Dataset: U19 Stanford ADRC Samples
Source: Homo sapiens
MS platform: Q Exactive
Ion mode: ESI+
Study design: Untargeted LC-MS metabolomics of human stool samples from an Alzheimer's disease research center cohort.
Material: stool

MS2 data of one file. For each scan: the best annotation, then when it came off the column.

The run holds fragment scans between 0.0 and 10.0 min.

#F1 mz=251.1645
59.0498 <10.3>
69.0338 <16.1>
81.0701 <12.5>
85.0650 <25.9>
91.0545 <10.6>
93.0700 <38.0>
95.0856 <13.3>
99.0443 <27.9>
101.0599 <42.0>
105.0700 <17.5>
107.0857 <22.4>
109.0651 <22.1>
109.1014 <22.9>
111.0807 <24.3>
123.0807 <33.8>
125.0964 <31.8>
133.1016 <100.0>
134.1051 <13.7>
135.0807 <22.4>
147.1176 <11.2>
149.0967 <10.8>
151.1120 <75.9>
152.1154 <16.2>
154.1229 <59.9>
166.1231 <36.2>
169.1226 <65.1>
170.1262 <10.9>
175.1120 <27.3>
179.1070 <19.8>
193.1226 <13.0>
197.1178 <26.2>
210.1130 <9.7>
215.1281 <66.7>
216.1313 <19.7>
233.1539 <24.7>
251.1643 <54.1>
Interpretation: The ion is C15H23O3+. Retention 3.0 min.

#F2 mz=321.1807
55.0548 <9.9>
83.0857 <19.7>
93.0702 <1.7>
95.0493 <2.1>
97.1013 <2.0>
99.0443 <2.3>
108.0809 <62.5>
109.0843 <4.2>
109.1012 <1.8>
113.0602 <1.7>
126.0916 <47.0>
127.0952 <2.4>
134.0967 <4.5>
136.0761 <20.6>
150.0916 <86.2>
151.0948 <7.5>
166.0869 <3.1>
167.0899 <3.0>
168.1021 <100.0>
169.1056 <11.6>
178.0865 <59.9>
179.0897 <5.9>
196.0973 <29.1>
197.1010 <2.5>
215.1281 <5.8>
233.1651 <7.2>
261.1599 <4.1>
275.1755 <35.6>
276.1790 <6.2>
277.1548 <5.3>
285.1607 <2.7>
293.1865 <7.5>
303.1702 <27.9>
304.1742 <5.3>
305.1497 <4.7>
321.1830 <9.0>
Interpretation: C17H25N2O4+; most likely C17H24N2O4 as [M+H]+. No structure assigned. Retention 3.3 min.

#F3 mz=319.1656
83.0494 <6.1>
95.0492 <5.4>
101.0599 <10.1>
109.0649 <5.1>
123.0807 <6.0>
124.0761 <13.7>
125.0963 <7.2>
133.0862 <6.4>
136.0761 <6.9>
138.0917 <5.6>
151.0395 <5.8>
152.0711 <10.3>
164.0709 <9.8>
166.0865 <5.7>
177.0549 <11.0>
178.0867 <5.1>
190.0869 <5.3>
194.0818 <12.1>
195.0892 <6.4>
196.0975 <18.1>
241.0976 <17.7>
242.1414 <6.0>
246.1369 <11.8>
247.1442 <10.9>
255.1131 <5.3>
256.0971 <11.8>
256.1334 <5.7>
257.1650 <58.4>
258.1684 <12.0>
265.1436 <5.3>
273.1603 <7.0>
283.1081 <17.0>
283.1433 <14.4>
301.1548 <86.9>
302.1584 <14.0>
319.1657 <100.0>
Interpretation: C17H23N2O4+; most likely C17H22N2O4 as [M+H]+. No structure assigned. Retention 2.9 min.

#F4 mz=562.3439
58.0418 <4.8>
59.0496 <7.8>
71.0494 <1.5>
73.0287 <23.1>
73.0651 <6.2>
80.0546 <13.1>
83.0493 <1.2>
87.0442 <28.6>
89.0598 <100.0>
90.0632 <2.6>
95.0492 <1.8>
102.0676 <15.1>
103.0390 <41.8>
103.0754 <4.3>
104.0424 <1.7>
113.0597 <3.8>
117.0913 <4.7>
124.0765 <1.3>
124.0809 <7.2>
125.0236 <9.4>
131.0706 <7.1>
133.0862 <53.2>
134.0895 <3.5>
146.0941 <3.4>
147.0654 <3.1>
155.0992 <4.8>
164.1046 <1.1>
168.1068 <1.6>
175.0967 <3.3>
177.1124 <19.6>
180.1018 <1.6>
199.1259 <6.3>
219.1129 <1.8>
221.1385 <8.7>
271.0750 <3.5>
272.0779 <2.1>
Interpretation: C24H52NO13+; most likely C24H48O13 as [M+NH4]+. No structure assigned. Retention 3.3 min.
Chance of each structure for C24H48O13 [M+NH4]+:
- CCOC(=O)COCCOCCOCCOCCOCCOCCOCCOCCOCCOCCO (in silico), p=0.19
- COC(=O)CCOCCOCCOCCOCCOCCOCCOCCOCCOCCOCCO, p=0.03
- not listed, p=0.78

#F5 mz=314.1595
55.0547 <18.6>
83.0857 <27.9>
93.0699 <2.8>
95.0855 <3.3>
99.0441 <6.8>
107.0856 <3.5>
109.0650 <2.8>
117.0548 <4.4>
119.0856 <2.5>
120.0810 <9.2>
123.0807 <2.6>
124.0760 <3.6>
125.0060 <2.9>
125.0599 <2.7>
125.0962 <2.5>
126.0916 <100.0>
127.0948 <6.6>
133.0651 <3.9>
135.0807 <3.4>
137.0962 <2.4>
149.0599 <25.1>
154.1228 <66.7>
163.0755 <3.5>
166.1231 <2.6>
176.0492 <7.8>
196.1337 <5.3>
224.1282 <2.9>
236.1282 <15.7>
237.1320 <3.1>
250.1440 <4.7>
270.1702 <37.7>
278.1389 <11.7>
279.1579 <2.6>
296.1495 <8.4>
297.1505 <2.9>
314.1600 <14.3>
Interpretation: C15H24NO6+; most likely C15H23NO6 as [M+H]+. No structure assigned. Retention 3.1 min.

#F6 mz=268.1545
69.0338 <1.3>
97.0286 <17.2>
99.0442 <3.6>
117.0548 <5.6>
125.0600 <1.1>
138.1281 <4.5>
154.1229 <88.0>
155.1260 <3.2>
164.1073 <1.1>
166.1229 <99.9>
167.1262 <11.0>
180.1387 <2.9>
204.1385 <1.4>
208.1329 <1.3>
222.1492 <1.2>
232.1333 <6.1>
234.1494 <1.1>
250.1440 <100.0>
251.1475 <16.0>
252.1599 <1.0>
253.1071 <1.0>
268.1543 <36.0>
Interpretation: C14H22NO4+; most likely C14H21NO4 as [M+H]+. No structure assigned. Retention 2.9 min.

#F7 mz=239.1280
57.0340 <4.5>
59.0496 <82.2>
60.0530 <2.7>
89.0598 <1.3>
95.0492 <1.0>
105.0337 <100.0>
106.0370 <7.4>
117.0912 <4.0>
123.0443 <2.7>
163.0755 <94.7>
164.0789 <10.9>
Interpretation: C13H19O4+; most likely C13H18O4 as [M+H]+. No structure assigned. Retention 3.9 min.
Chance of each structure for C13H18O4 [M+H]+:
- 1-(1-hydroxypropan-2-yloxy)propan-2-yl benzoate, CC(CO)OCC(C)OC(=O)c1ccccc1, p=0.05
- 3-(3-hydroxypropoxy)propyl benzoate, O=C(OCCCOCCCO)c1ccccc1, p=0.04
- 1-(2-hydroxypropoxy)propan-2-yl benzoate, CC(O)COCC(C)OC(=O)c1ccccc1, p=0.03
- not listed, p=0.88

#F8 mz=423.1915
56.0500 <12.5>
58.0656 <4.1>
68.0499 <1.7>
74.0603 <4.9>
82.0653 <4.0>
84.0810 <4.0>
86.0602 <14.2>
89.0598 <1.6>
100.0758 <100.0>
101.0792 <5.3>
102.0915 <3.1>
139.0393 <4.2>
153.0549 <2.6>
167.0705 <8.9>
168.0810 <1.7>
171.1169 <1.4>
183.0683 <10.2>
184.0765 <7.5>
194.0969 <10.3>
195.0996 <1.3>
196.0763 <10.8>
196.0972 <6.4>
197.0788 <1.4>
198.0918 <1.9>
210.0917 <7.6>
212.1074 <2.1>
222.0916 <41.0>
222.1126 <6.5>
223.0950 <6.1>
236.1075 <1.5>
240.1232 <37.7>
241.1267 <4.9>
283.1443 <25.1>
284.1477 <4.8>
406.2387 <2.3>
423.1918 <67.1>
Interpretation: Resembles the [M+H]+ spectrum of Carvedilol (COc1ccccc1OCCNCC(O)COc1cccc2[nH]c3ccccc3c12, m/z 407.1965); the precursor differs by +O. Formula C24H26N2O5, [M+H]+. Probably an extra oxygen (hydroxylated or oxidized form); the site is not known. The link is tentative. Retention 3.4 min.

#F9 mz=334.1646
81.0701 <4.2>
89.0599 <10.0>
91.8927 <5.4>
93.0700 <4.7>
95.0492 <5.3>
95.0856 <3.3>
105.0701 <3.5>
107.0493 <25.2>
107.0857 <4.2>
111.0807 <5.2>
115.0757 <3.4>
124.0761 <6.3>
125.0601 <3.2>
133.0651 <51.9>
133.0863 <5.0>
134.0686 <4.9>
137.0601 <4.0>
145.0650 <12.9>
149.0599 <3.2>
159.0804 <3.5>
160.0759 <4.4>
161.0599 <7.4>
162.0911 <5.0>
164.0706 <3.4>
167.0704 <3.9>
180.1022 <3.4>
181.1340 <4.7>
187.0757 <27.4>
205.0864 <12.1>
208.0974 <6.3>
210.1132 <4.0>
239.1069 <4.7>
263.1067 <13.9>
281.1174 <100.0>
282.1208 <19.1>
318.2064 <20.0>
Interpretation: C18H24NO5+; most likely C18H20O5 as [M+NH4]+. No structure assigned. Retention 3.1 min.

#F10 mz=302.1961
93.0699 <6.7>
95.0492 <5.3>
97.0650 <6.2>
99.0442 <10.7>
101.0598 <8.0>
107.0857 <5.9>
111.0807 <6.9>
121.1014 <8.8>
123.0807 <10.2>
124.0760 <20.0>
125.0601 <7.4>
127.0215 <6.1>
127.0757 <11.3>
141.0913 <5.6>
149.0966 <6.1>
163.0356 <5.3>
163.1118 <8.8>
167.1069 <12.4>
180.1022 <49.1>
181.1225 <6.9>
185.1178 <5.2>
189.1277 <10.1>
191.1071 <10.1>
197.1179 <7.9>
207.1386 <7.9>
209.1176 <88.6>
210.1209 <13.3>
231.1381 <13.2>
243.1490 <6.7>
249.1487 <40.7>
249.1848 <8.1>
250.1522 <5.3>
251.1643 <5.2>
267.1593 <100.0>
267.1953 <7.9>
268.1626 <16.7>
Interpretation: The ion is C15H28NO5+. Retention 3.0 min.

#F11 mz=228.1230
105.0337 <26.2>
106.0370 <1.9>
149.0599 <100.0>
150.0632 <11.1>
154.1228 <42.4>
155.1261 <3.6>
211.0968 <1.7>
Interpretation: The ion is C11H18NO4+. Class: Benzene and substituted derivatives. Retention 3.2 min.

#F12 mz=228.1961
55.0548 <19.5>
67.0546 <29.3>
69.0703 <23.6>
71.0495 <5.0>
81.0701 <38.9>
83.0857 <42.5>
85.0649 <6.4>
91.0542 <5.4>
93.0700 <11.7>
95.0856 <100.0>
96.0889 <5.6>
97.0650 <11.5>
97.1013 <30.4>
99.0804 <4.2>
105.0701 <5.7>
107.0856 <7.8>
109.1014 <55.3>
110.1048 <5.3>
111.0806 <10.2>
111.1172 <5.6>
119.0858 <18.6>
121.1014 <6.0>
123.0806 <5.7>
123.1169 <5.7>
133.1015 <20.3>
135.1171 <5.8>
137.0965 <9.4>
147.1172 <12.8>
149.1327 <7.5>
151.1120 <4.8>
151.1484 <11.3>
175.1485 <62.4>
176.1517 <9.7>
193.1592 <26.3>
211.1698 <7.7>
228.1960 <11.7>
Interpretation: The ion is C13H26NO2+. Retention 4.2 min.

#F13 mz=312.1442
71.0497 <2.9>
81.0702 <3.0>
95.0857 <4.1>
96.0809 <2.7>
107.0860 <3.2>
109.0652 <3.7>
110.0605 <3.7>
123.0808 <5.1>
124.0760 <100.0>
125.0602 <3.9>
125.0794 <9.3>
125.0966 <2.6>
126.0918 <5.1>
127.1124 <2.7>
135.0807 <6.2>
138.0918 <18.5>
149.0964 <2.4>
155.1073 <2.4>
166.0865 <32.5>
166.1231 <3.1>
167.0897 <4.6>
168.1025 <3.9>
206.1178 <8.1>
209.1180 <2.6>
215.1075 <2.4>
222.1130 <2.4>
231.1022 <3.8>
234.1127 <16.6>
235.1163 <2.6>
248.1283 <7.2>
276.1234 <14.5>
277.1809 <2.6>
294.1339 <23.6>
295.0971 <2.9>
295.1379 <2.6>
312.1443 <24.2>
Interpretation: The ion is C15H22NO6+. Retention 3.0 min.

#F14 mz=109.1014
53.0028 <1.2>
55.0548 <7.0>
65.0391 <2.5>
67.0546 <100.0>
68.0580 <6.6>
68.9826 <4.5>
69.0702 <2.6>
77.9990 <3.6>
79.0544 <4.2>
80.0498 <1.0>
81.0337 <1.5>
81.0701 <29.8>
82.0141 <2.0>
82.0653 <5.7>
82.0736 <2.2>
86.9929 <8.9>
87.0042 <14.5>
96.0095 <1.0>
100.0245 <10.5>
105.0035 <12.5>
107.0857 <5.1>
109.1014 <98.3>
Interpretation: The ion is C8H13+. Retention 2.9 min.

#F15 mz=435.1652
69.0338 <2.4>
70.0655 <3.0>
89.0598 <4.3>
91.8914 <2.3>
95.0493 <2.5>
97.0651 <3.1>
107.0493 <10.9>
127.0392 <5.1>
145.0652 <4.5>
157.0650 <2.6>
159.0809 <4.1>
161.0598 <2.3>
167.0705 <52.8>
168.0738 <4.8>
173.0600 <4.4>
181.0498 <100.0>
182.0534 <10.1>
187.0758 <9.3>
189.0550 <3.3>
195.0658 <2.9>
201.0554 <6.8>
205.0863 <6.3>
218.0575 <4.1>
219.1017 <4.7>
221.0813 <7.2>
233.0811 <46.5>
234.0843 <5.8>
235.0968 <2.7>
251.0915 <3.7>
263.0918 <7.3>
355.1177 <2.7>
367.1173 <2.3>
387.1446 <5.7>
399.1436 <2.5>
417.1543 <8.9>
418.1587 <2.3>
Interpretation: C22H27O9+; most likely C22H26O9 as [M+H]+. No structure assigned. Retention 3.2 min.
Chance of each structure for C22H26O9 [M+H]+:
- Ciwujiatone, COc1cc(C(=O)C2COC(c3cc(OC)c(O)c(OC)c3)C2CO)cc(OC)c1O, p=0.45
- COc1cc(C2OCC3C2COC3(O)c2cc(OC)c(O)c(OC)c2)cc(OC)c1O (in silico), p=0.03
- not listed, p=0.52

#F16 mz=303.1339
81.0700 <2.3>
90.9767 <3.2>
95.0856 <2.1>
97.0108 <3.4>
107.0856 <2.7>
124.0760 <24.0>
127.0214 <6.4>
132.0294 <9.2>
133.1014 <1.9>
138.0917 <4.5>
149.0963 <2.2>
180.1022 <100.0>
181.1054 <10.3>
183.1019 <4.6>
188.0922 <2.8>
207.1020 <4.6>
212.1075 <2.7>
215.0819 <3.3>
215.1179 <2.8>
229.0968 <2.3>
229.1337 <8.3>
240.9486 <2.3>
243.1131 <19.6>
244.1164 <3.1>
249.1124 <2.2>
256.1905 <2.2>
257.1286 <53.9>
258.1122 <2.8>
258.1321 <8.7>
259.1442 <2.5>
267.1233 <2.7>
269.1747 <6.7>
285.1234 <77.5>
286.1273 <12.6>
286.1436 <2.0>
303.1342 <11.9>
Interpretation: The ion is C16H19N2O4+. Retention 3.3 min.

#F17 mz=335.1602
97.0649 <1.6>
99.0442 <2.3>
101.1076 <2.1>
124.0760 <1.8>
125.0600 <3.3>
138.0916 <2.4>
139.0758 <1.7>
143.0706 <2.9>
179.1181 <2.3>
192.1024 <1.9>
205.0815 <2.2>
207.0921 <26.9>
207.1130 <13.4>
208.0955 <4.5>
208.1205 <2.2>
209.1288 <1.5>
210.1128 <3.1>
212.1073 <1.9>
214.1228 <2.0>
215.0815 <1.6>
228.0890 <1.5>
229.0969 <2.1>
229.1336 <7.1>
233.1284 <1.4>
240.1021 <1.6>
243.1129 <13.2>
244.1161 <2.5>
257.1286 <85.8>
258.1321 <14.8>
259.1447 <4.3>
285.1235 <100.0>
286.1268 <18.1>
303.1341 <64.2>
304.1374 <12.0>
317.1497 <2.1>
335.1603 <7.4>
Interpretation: C17H23N2O5+; most likely C17H22N2O5 as [M+H]+. No structure assigned. Retention 3.3 min.
